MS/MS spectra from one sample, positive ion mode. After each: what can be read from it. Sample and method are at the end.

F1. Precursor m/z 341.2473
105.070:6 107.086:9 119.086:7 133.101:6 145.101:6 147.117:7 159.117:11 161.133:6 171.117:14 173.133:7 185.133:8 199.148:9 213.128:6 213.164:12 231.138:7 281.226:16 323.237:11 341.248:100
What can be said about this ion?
Ion formula C23H33O2+; adduct and structure open. Likely class: Steroids and steroid derivatives. Confidence 1.00. It comes off at 6.7 min.
Assigned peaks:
105.070 C8H9+
107.086 C8H11+
119.086 C9H11+
133.101 C10H13+
145.101 C11H13+ (C12H20O2 lost)
147.117 C11H15+ (C12H18O2 lost)
159.117 C12H15+ (C11H18O2 lost)
161.133 C12H17+ (C11H16O2 lost)
171.117 C13H15+ (C10H18O2 lost)
173.133 C13H17+ (C10H16O2 lost)
185.133 C14H17+ (C9H16O2 lost)
199.148 C15H19+ (C8H14O2 lost)
213.128 C15H17O+ (C8H16O lost)
213.164 C16H21+ (C7H12O2 lost)
231.138 C15H19O2+ (C8H14 lost)
281.226 C21H29+ (C2H4O2 lost)
323.237 C23H31O+ (H2O lost)
341.248 C23H33O2+ precursor

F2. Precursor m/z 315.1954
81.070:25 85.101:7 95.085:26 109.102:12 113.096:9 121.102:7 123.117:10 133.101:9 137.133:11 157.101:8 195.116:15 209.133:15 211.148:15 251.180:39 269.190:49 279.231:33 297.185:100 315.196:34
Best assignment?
Ion formula C20H27O3+; adduct and structure open. Likely class: Prenol lipids. Confidence 1.00. It comes off at 6.7 min.
Assigned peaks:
81.070 C6H9+
85.101 C6H13+
95.085 C7H11+
109.102 C8H13+
113.096 C7H13O+
121.102 C9H13+ (C11H14O3 lost)
123.117 C9H15+ (C11H12O3 lost)
133.101 C10H13+ (C10H14O3 lost)
137.133 C10H17+ (C10H10O3 lost)
157.101 C12H13+ (C8H14O3 lost)
209.133 C16H17+ (C4H10O3 lost)
211.148 C16H19+ (C4H8O3 lost)
251.180 C19H23+ (CH2O2 + H2O lost)
269.190 C19H25O+ (CH2O2 lost)
297.185 C20H25O2+ (H2O lost)
315.196 C20H27O3+ precursor

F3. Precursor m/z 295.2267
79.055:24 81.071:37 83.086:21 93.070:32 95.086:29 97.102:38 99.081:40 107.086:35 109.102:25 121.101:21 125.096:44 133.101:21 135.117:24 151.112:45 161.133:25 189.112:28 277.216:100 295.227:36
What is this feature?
Ion formula C18H31O3+; adduct and structure open. Confidence 1.00. It comes off at 6.3 min.
Assigned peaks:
79.055 C6H7+
81.071 C6H9+
83.086 C6H11+
93.070 C7H9+
95.086 C7H11+
97.102 C7H13+ (C11H18O3 lost)
99.081 C6H11O+ (C12H20O2 lost)
107.086 C8H11+ (C10H20O3 lost)
109.102 C8H13+ (C10H18O3 lost)
121.101 C9H13+ (C9H18O3 lost)
125.096 C8H13O+ (C10H18O2 lost)
133.101 C10H13+ (C8H18O3 lost)
135.117 C10H15+ (C8H16O3 lost)
151.112 C10H15O+ (C8H16O2 lost)
161.133 C12H17+ (C6H14O3 lost)
277.216 C18H29O2+ (H2O lost)
295.227 C18H31O3+ precursor

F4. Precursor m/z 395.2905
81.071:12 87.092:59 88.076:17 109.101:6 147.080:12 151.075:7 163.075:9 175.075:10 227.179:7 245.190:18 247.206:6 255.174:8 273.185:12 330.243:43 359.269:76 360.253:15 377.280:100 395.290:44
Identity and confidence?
Ion formula C22H39N2O4+; adduct and structure open. Confidence 0.94. It comes off at 6.6 min.
Assigned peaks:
81.071 C6H9+
87.092 C4H11N2+
88.076 C4H10NO+
109.101 C8H13+
147.080 C10H11O+
151.075 C9H11O2+
163.075 C10H11O2+
175.075 C11H11O2+
245.190 C17H25O+ (C5H14N2O3 lost)
247.206 C17H27O+ (C5H12N2O3 lost)
330.243 C21H32NO2+ (CH7NO2 lost)
359.269 C22H35N2O2+ (2 H2O lost)
360.253 C22H34NO3+ (H2O + NH3 lost)
377.280 C22H37N2O3+ (H2O lost)
395.290 C22H39N2O4+ precursor

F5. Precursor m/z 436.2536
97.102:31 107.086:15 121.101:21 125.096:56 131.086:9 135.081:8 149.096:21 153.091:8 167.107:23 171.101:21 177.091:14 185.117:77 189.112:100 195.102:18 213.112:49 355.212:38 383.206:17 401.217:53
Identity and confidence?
Likely formula C20H34O9 ([M+NH4]+, ion C20H38NO9+). Confidence 0.96. It comes off at 6.3 min.
Assigned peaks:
97.102 C7H13+
107.086 C8H11+
121.101 C9H13+
125.096 C8H13O+
131.086 C10H11+
135.081 C9H11O+
149.096 C10H13O+
153.091 C9H13O2+
167.107 C10H15O2+
171.101 C9H15O3+
177.091 C11H13O2+
185.117 C10H17O3+
189.112 C9H17O4+
195.102 C11H15O3+
213.112 C11H17O4+
355.212 C19H31O6+ (CH7NO3 lost)
383.206 C20H31O7+ (2 H2O + NH3 lost)
401.217 C20H33O8+ (H2O + NH3 lost)

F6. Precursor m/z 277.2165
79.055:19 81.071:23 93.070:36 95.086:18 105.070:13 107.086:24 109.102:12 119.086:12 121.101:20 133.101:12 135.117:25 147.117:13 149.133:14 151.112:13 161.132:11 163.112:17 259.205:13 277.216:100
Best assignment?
Ion formula C18H29O2+; adduct and structure open. Possibly formed in the source. Confidence 1.00. It comes off at 6.4 min.
Assigned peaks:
79.055 C6H7+ (C12H22O2 lost)
81.071 C6H9+ (C12H20O2 lost)
93.070 C7H9+ (C11H20O2 lost)
95.086 C7H11+ (C11H18O2 lost)
105.070 C8H9+ (C10H20O2 lost)
107.086 C8H11+ (C10H18O2 lost)
109.102 C8H13+ (C10H16O2 lost)
119.086 C9H11+ (C9H18O2 lost)
121.101 C9H13+ (C9H16O2 lost)
133.101 C10H13+ (C8H16O2 lost)
135.117 C10H15+ (C8H14O2 lost)
147.117 C11H15+ (C7H14O2 lost)
149.133 C11H17+ (C7H12O2 lost)
151.112 C10H15O+ (C8H14O lost)
161.132 C12H17+ (C6H12O2 lost)
163.112 C11H15O+ (C7H14O lost)
259.205 C18H27O+ (H2O lost)
277.216 C18H29O2+ precursor

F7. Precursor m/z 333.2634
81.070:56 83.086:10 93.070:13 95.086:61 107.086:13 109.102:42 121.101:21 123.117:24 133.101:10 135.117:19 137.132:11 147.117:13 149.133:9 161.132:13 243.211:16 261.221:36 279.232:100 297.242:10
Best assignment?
Likely formula C18H36O5 ([M+H]+, ion C18H37O5+). Likely class: Fatty Acyls. Confidence 1.00. It comes off at 6.3 min.
Assigned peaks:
81.070 C6H9+
83.086 C6H11+
93.070 C7H9+
95.086 C7H11+
107.086 C8H11+
109.102 C8H13+
121.101 C9H13+
123.117 C9H15+
133.101 C10H13+
135.117 C10H15+ (C8H22O5 lost)
137.132 C10H17+ (C8H20O5 lost)
147.117 C11H15+ (C7H22O5 lost)
149.133 C11H17+ (C7H20O5 lost)
161.132 C12H17+ (C6H20O5 lost)
243.211 C18H27+ (H10O5 lost)
261.221 C18H29O+ (H8O4 lost)
279.232 C18H31O2+ (3 H2O lost)
297.242 C18H33O3+ (2 H2O lost)

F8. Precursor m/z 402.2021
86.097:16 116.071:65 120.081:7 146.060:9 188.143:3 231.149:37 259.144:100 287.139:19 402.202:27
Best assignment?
Likely formula C21H27N3O5 ([M+H]+, ion C21H28N3O5+). Likely class: Carboxylic acids and derivatives. Confidence 0.91. It comes off at 6.3 min.
Assigned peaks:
86.097 C5H12N+
116.071 C5H10NO2+
120.081 C8H10N+
146.060 C9H8NO+
231.149 C14H19N2O+ (C7H9NO4 lost)
259.144 C15H19N2O2+ (C6H9NO3 lost)
287.139 C16H19N2O3+ (C5H9NO2 lost)
402.202 C21H28N3O5+ precursor

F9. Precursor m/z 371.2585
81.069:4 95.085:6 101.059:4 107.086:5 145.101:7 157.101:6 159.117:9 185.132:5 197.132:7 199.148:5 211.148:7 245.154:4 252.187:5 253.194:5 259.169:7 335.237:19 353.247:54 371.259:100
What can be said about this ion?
Ion formula C24H35O3+; adduct and structure open. Likely class: Steroids and steroid derivatives. Possibly formed in the source. Confidence 1.00. It comes off at 6.1 min.
Assigned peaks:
81.069 C6H9+
95.085 C7H11+
107.086 C8H11+
145.101 C11H13+
157.101 C12H13+
159.117 C12H15+
185.132 C14H17+ (C10H18O3 lost)
197.132 C15H17+ (C9H18O3 lost)
199.148 C15H19+ (C9H16O3 lost)
211.148 C16H19+ (C8H16O3 lost)
245.154 C16H21O2+ (C8H14O lost)
253.194 C19H25+ (C5H10O3 lost)
259.169 C17H23O2+ (C7H12O lost)
335.237 C24H31O+ (2 H2O lost)
353.247 C24H33O2+ (H2O lost)
371.259 C24H35O3+ precursor

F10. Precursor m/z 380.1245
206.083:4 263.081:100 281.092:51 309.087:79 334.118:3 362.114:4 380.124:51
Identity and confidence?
Likely formula C20H17N3O5 ([M+H]+, ion C20H18N3O5+). Confidence 0.99. It comes off at 6.4 min.
Chance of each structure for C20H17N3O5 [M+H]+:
CC(NC(=O)c1cc2c([nH]c3ccccc32)c(-c2ccc(CO)o2)n1)C(=O)O (in silico): 20%
none of these: 80%
Assigned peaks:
263.081 C16H11N2O2+ (C4H7NO3 lost)
281.092 C16H13N2O3+ (C4H5NO2 lost)
309.087 C17H13N2O4+ (C3H5NO lost)
362.114 C20H16N3O4+ (H2O lost)
380.124 C20H18N3O5+ precursor

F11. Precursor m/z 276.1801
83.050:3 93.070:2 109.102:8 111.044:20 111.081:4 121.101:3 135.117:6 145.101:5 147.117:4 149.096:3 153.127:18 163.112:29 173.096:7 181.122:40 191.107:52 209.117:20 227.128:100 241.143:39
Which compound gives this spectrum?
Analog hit: 4-Oxododecanedioic acid | O=C(O)CCCCCCCC(=O)CCC(=O)O | [M+NH4]+ | delta +14.0157 | +CH2. 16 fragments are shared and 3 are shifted. Formula C13H22O5, [M+NH4]+. The scaffold is a hypothesis. It comes off at 6.3 min.
Assigned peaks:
83.050 C5H7O+ (C8H19NO4 lost)
93.070 C7H9+ (C6H17NO5 lost)
109.102 C8H13+ (C5H13NO5 lost)
111.044 C6H7O2+ (C7H19NO3 lost)
111.081 C7H11O+ (C6H15NO4 lost)
121.101 C9H13+ (C4H13NO5 lost)
135.117 C10H15+ (C3H11NO5 lost)
145.101 C11H13+ (C2H13NO5 lost)
147.117 C11H15+ (C2H11NO5 lost)
149.096 C10H13O+ (C3H13NO4 lost)
153.127 C10H17O+ (C3H9NO4 lost)
163.112 C11H15O+ (C2H11NO4 lost)
173.096 C12H13O+ (CH13NO4 lost)
181.122 C11H17O2+ (C2H9NO3 lost)
191.107 C12H15O2+ (CH11NO3 lost)
209.117 C12H17O3+ (CH9NO2 lost)
227.128 C12H19O4+ (CH7NO lost)
241.143 C13H21O4+ (H2O + NH3 lost)

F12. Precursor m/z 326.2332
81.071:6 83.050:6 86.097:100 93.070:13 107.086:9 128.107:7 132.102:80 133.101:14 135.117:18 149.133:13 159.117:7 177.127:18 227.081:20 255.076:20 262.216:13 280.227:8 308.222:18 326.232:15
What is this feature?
Ion formula C18H32NO4+; adduct and structure open. Likely class: Carboxylic acids and derivatives. Confidence 1.00. It comes off at 6.6 min.
Chance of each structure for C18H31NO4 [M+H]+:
N-<9,10-dihydrojasmonoyl>-(S)-isoleucine, CCCCCC1C(=O)CCC1CC(=O)NC(C(=O)O)C(C)CC: 21%
none of these: 79%
Assigned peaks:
81.071 C6H9+
83.050 C5H7O+
86.097 C5H12N+
93.070 C7H9+
107.086 C8H11+
128.107 C7H14NO+ (C11H18O3 lost)
132.102 C6H14NO2+ (C12H18O2 lost)
133.101 C10H13+ (C8H19NO4 lost)
135.117 C10H15+ (C8H17NO4 lost)
149.133 C11H17+ (C7H15NO4 lost)
159.117 C12H15+ (C6H17NO4 lost)
177.127 C12H17O+ (C6H15NO3 lost)
262.216 C17H28NO+ (CH2O2 + H2O lost)
280.227 C17H30NO2+ (CH2O2 lost)
308.222 C18H30NO3+ (H2O lost)
326.232 C18H32NO4+ precursor

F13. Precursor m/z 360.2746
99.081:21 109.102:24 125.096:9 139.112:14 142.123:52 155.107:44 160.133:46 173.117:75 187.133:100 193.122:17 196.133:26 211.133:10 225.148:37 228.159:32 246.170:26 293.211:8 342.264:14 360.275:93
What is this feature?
Likely formula C19H37NO5 ([M+H]+, ion C19H38NO5+). Likely class: Fatty Acyls. Confidence 0.88. It comes off at 6.3 min.
Assigned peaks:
99.081 C6H11O+
109.102 C8H13+
125.096 C8H13O+
139.112 C9H15O+
142.123 C8H16NO+
155.107 C9H15O2+
160.133 C8H18NO2+
173.117 C9H17O3+ (C10H21NO2 lost)
187.133 C10H19O3+ (C9H19NO2 lost)
193.122 C12H17O2+ (C7H21NO3 lost)
196.133 C11H18NO2+ (C8H20O3 lost)
228.159 C12H22NO3+ (C7H16O2 lost)
246.170 C12H24NO4+ (C7H14O lost)
293.211 C18H29O3+ (CH9NO2 lost)
342.264 C19H36NO4+ (H2O lost)
360.275 C19H38NO5+ precursor

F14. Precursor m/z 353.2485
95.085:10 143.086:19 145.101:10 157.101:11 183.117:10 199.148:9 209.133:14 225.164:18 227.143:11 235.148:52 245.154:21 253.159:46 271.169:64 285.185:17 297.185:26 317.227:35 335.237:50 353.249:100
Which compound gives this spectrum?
Ion formula C24H33O2+; adduct and structure open. Likely class: Steroids and steroid derivatives. Possibly formed in the source. Confidence 0.99. It comes off at 6.8 min.
Assigned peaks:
143.086 C11H11+
145.101 C11H13+
157.101 C12H13+ (C12H20O2 lost)
183.117 C14H15+ (C10H18O2 lost)
199.148 C15H19+ (C9H14O2 lost)
209.133 C16H17+ (C8H16O2 lost)
225.164 C17H21+ (C7H12O2 lost)
227.143 C16H19O+ (C8H14O lost)
235.148 C18H19+ (C6H14O2 lost)
245.154 C16H21O2+ (C8H12 lost)
253.159 C18H21O+ (C6H12O lost)
271.169 C18H23O2+ (C6H10 lost)
285.185 C19H25O2+ (C5H8 lost)
297.185 C20H25O2+ (C4H8 lost)
317.227 C24H29+ (2 H2O lost)
335.237 C24H31O+ (H2O lost)
353.249 C24H33O2+ precursor

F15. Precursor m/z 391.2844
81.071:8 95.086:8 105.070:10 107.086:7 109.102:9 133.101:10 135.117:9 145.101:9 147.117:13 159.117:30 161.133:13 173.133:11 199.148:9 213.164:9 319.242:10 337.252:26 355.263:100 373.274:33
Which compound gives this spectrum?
Likely formula C24H38O4 ([M+H]+, ion C24H39O4+). Likely class: Steroids and steroid derivatives. Confidence 0.81. It comes off at 6.7 min.
Chance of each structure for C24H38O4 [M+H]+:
CC(CCC(=O)O)C1CCC2C3CC(=O)C4CC(O)CCC4(C)C3CCC12C: 9%
3beta,7beta-Dihydroxychol-5-en-24-oic Acid, CC(CCC(=O)O)C1CCC2C3C(O)C=C4CC(O)CCC4(C)C3CCC12C: 5%
none of these: 86%
Assigned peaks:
81.071 C6H9+
95.086 C7H11+
105.070 C8H9+
107.086 C8H11+
109.102 C8H13+
133.101 C10H13+
135.117 C10H15+
145.101 C11H13+
147.117 C11H15+
159.117 C12H15+
161.133 C12H17+
173.133 C13H17+
199.148 C15H19+ (C9H20O4 lost)
213.164 C16H21+ (C8H18O4 lost)
319.242 C24H31+ (H8O4 lost)
337.252 C24H33O+ (3 H2O lost)
355.263 C24H35O2+ (2 H2O lost)
373.274 C24H37O3+ (H2O lost)

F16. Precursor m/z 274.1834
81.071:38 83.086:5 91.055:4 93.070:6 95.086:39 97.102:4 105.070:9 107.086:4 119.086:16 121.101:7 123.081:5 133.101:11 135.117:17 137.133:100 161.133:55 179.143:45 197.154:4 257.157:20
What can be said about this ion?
Ion formula C14H28NO2S+; adduct and structure open. Confidence 0.96. It comes off at 6.7 min.
Assigned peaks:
81.071 C6H9+ (C8H19NO2S lost)
83.086 C6H11+ (C8H17NO2S lost)
91.055 C7H7+ (C7H21NO2S lost)
93.070 C7H9+ (C7H19NO2S lost)
95.086 C7H11+ (C7H17NO2S lost)
105.070 C8H9+ (C6H19NO2S lost)
119.086 C9H11+ (C5H17NO2S lost)
121.101 C9H13+ (C5H15NO2S lost)
123.081 C8H11O+ (C6H17NOS lost)
133.101 C10H13+ (C4H15NO2S lost)
135.117 C10H15+ (C4H13NO2S lost)
137.133 C10H17+ (C4H11NO2S lost)
161.133 C12H17+ (C2H11NO2S lost)
179.143 C12H19O+ (C2H9NOS lost)
197.154 C12H21O2+ (C2H7NS lost)
257.157 C14H25O2S+ (NH3 lost)

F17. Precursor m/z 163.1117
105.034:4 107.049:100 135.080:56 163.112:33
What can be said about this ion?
Ion formula C11H15O+; adduct and structure open. Confidence 1.00. It comes off at 6.2 min.
Chance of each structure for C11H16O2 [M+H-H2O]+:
1-(4-ethoxyphenyl)propan-1-ol, CCOc1ccc(C(O)CC)cc1: 18%
none of these: 82%
Assigned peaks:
105.034 C7H5O+ (C4H10 lost)
107.049 C7H7O+ (C4H8 lost)
135.080 C9H11O+ (C2H4 lost)
163.112 C11H15O+ precursor

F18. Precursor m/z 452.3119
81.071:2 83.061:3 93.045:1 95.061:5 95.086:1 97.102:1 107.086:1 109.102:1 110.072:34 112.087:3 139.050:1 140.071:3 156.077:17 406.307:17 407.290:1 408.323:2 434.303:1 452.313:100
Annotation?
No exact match. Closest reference: FA 14:1 amide of histidine ([M+H]+ 364.2595), shifted by +88.0524 (+C4H8O2). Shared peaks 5, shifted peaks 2. Likely C24H41N3O5, observed as [M+H]+. The formula is firmer than the structure. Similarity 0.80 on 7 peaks. It comes off at 6.1 min.
Assigned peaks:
83.061 C4H7N2+
93.045 C5H5N2+
95.061 C5H7N2+
95.086 C7H11+
110.072 C5H8N3+
156.077 C6H10N3O2+
406.307 C23H40N3O3+ (CH2O2 lost)
434.303 C24H40N3O4+ (H2O lost)
452.313 C24H42N3O5+ precursor

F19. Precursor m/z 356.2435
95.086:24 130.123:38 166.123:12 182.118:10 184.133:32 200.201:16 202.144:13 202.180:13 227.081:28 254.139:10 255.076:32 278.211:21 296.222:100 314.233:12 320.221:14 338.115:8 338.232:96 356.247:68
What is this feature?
Ion formula C19H34NO5+; adduct and structure open. Confidence 0.99. It comes off at 6.0 min.
Assigned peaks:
95.086 C7H11+
130.123 C7H16NO+
166.123 C10H16NO+ (C9H18O4 lost)
182.118 C10H16NO2+ (C9H18O3 lost)
184.133 C10H18NO2+ (C9H16O3 lost)
200.201 C12H26NO+ (C7H8O4 lost)
202.144 C10H20NO3+ (C9H14O2 lost)
202.180 C11H24NO2+ (C8H10O3 lost)
254.139 C13H20NO4+ (C6H14O lost)
278.211 C17H28NO2+ (C2H6O3 lost)
296.222 C17H30NO3+ (C2H4O2 lost)
314.233 C17H32NO4+ (C2H2O lost)
320.221 C19H30NO3+ (2 H2O lost)
338.232 C19H32NO4+ (H2O lost)
356.247 C19H34NO5+ precursor

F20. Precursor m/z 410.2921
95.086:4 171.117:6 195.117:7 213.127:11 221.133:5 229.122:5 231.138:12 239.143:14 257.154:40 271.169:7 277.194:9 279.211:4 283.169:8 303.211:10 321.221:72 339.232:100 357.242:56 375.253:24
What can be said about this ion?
Likely formula C23H36O5 ([M+NH4]+, ion C23H40NO5+). Likely class: Steroids and steroid derivatives. Confidence 0.98. It comes off at 6.2 min.
Chance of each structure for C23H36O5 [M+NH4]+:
CC(CC(=O)O)C1CCC2C3C(=O)CC4CC(O)CCC4(C)C3CC(O)C12C: 48%
CC12CCC(O)CC1CC(=O)C1C2CC(O)C2(C)C(CCCC(=O)O)CCC12: 5%
CC(CCC(=O)O)C1CCC2C3C(O)CC4CC(O)CCC4(C)C3CC3OC312: 4%
none of these: 43%
Assigned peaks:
95.086 C7H11+
171.117 C13H15+
195.117 C15H15+
213.127 C15H17O+ (C8H23NO4 lost)
221.133 C17H17+ (C6H23NO5 lost)
277.194 C21H25+ (C2H15NO5 lost)
279.211 C21H27+ (C2H13NO5 lost)
321.221 C23H29O+ (H11NO4 lost)
339.232 C23H31O2+ (H9NO3 lost)
357.242 C23H33O3+ (2 H2O + NH3 lost)
375.253 C23H35O4+ (H2O + NH3 lost)

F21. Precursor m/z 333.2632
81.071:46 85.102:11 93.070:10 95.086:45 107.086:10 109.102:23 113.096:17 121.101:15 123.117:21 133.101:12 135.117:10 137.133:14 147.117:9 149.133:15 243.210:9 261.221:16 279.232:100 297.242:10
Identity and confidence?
Likely formula C18H36O5 ([M+H]+, ion C18H37O5+). Likely class: Fatty Acyls. Confidence 0.96. It comes off at 6.7 min.
Chance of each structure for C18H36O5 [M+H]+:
CCCCCC(O)C(O)CC(O)CCCCCCCCC(=O)O (in silico): 5%
9,10,13-trihydroxystearic acid, CCCCCC(O)CCC(O)C(O)CCCCCCCC(=O)O: 4%
9,12,13-trihydroxyoctadecanoic acid, CCCCCC(O)C(O)CCC(O)CCCCCCCC(=O)O (in silico): 3%
none of these: 88%
Assigned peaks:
81.071 C6H9+
85.102 C6H13+
93.070 C7H9+
95.086 C7H11+
107.086 C8H11+
109.102 C8H13+
113.096 C7H13O+
121.101 C9H13+
123.117 C9H15+
133.101 C10H13+
135.117 C10H15+ (C8H22O5 lost)
137.133 C10H17+ (C8H20O5 lost)
147.117 C11H15+ (C7H22O5 lost)
149.133 C11H17+ (C7H20O5 lost)
243.210 C18H27+ (H10O5 lost)
261.221 C18H29O+ (H8O4 lost)
279.232 C18H31O2+ (3 H2O lost)
297.242 C18H33O3+ (2 H2O lost)

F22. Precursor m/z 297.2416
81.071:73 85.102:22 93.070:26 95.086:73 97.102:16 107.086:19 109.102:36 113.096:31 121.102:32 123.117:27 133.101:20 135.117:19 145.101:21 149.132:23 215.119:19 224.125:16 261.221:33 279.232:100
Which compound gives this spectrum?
Ion formula C18H33O3+; adduct and structure open. Confidence 1.00. It comes off at 6.7 min.
Assigned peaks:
81.071 C6H9+
85.102 C6H13+
93.070 C7H9+
95.086 C7H11+
97.102 C7H13+
107.086 C8H11+ (C10H22O3 lost)
109.102 C8H13+ (C10H20O3 lost)
113.096 C7H13O+ (C11H20O2 lost)
121.102 C9H13+ (C9H20O3 lost)
123.117 C9H15+ (C9H18O3 lost)
133.101 C10H13+ (C8H20O3 lost)
135.117 C10H15+ (C8H18O3 lost)
145.101 C11H13+ (C7H20O3 lost)
149.132 C11H17+ (C7H16O3 lost)
261.221 C18H29O+ (2 H2O lost)
279.232 C18H31O2+ (H2O lost)

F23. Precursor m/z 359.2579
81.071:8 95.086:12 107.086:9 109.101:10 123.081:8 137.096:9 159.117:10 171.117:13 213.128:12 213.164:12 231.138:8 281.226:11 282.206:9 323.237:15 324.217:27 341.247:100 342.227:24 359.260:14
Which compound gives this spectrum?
Ion formula C23H35O3+; adduct and structure open. Confidence 1.00. It comes off at 6.8 min.
Assigned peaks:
81.071 C6H9+
95.086 C7H11+
107.086 C8H11+
109.101 C8H13+
123.081 C8H11O+
137.096 C9H13O+
159.117 C12H15+
171.117 C13H15+ (C10H20O3 lost)
213.128 C15H17O+ (C8H18O2 lost)
213.164 C16H21+ (C7H14O3 lost)
231.138 C15H19O2+ (C8H16O lost)
281.226 C21H29+ (C2H6O3 lost)
323.237 C23H31O+ (2 H2O lost)
341.247 C23H33O2+ (H2O lost)
359.260 C23H35O3+ precursor

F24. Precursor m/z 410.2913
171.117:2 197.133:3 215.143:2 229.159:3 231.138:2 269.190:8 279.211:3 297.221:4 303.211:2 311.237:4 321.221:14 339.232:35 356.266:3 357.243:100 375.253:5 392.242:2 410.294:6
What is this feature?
Likely formula C23H36O5 ([M+NH4]+, ion C23H40NO5+). Likely class: Steroids and steroid derivatives. Confidence 0.91. It comes off at 6.6 min.
Chance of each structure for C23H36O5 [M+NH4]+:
CC(CC(=O)O)C1CCC2C3C(O)CC4CC(=O)CCC4(C)C3CC(O)C12C: 37%
CC12CCC(=O)CC1CC(O)C1C2CC(O)C2(C)C(CCCC(=O)O)CCC12: 7%
CC(CCC(=O)O)C1CCC2C3C(O)CC4CC(O)CCC4(C)C3CC3OC312: 6%
20,22-dihydrodigoxigenin, CC12CCC(O)CC1CCC1C2CC(O)C2(C)C(C3COC(=O)C3)CCC12O: 4%
none of these: 46%
Assigned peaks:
321.221 C23H29O+ (H11NO4 lost)
339.232 C23H31O2+ (H9NO3 lost)
357.243 C23H33O3+ (2 H2O + NH3 lost)
375.253 C23H35O4+ (H2O + NH3 lost)
410.294 C23H40NO5+ precursor

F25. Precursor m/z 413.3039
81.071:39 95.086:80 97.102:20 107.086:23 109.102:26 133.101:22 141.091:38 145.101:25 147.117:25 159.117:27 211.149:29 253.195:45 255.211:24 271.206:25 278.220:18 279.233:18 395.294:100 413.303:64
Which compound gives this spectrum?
Ion formula C27H41O3+; adduct and structure open. Likely class: Steroids and steroid derivatives. Confidence 1.00. It comes off at 6.0 min.
Assigned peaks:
81.071 C6H9+
95.086 C7H11+
97.102 C7H13+
107.086 C8H11+
109.102 C8H13+
133.101 C10H13+
141.091 C8H13O2+
145.101 C11H13+
147.117 C11H15+
159.117 C12H15+
211.149 C16H19+
253.195 C19H25+ (C8H16O3 lost)
255.211 C19H27+ (C8H14O3 lost)
271.206 C19H27O+ (C8H14O2 lost)
279.233 C18H31O2+ (C9H10O lost)
395.294 C27H39O2+ (H2O lost)
413.303 C27H41O3+ precursor

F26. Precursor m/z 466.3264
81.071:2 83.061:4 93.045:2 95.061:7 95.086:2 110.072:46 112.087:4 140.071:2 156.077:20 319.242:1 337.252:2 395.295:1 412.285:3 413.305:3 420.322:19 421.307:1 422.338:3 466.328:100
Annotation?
Ion formula C25H44N3O5+; adduct and structure open. Confidence 0.99. It comes off at 6.6 min.
Assigned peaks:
83.061 C4H7N2+
95.061 C5H7N2+
110.072 C5H8N3+
112.087 C5H10N3+
156.077 C6H10N3O2+
337.252 C24H33O+ (CH11N3O4 lost)
420.322 C24H42N3O3+ (CH2O2 lost)
422.338 C24H44N3O3+ (CO2 lost)
466.328 C25H44N3O5+ precursor

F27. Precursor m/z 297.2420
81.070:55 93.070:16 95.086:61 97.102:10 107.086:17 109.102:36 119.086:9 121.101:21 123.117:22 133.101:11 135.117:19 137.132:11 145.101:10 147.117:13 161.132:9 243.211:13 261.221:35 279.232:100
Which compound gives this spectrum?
Ion formula C18H33O3+; adduct and structure open. Confidence 1.00. It comes off at 6.4 min.
Assigned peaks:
81.070 C6H9+
93.070 C7H9+
95.086 C7H11+
97.102 C7H13+
107.086 C8H11+ (C10H22O3 lost)
109.102 C8H13+ (C10H20O3 lost)
119.086 C9H11+ (C9H22O3 lost)
121.101 C9H13+ (C9H20O3 lost)
123.117 C9H15+ (C9H18O3 lost)
133.101 C10H13+ (C8H20O3 lost)
135.117 C10H15+ (C8H18O3 lost)
137.132 C10H17+ (C8H16O3 lost)
145.101 C11H13+ (C7H20O3 lost)
147.117 C11H15+ (C7H18O3 lost)
161.132 C12H17+ (C6H16O3 lost)
243.211 C18H27+ (3 H2O lost)
261.221 C18H29O+ (2 H2O lost)
279.232 C18H31O2+ (H2O lost)

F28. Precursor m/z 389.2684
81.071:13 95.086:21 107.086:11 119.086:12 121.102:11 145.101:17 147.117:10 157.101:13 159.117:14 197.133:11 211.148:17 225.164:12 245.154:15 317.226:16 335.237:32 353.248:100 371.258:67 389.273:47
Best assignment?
Ion formula C24H37O4+; adduct and structure open. Likely class: Steroids and steroid derivatives. Confidence 1.00. It comes off at 6.5 min.
Assigned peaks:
81.071 C6H9+
95.086 C7H11+
107.086 C8H11+
119.086 C9H11+
121.102 C9H13+
145.101 C11H13+
147.117 C11H15+
157.101 C12H13+
159.117 C12H15+
197.133 C15H17+ (C9H20O4 lost)
211.148 C16H19+ (C8H18O4 lost)
225.164 C17H21+ (C7H16O4 lost)
245.154 C16H21O2+ (C8H16O2 lost)
317.226 C24H29+ (H8O4 lost)
335.237 C24H31O+ (3 H2O lost)
353.248 C24H33O2+ (2 H2O lost)
371.258 C24H35O3+ (H2O lost)
389.273 C24H37O4+ precursor

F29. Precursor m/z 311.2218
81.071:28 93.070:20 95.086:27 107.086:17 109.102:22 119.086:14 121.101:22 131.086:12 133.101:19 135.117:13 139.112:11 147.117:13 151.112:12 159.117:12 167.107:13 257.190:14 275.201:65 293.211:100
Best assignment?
Ion formula C18H31O4+; adduct and structure open. Confidence 1.00. It comes off at 6.3 min.
Assigned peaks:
81.071 C6H9+
93.070 C7H9+
95.086 C7H11+
107.086 C8H11+
109.102 C8H13+
119.086 C9H11+ (C9H20O4 lost)
121.101 C9H13+ (C9H18O4 lost)
131.086 C10H11+ (C8H20O4 lost)
133.101 C10H13+ (C8H18O4 lost)
135.117 C10H15+ (C8H16O4 lost)
139.112 C9H15O+ (C9H16O3 lost)
147.117 C11H15+ (C7H16O4 lost)
151.112 C10H15O+ (C8H16O3 lost)
159.117 C12H15+ (C6H16O4 lost)
167.107 C10H15O2+ (C8H16O2 lost)
257.190 C18H25O+ (3 H2O lost)
275.201 C18H27O2+ (2 H2O lost)
293.211 C18H29O3+ (H2O lost)

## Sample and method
Organism: Mus musculus
Instrument: Q Exactive
Study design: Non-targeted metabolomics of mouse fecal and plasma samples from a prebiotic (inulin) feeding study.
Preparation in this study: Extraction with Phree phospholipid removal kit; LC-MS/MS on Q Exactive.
Treatment: inulin prebiotic
Material: feces
Extract: Phree phospholipid removal kit
Project: Plasma and Fecal Samples
Tags: metabolomics, plasma
MassIVE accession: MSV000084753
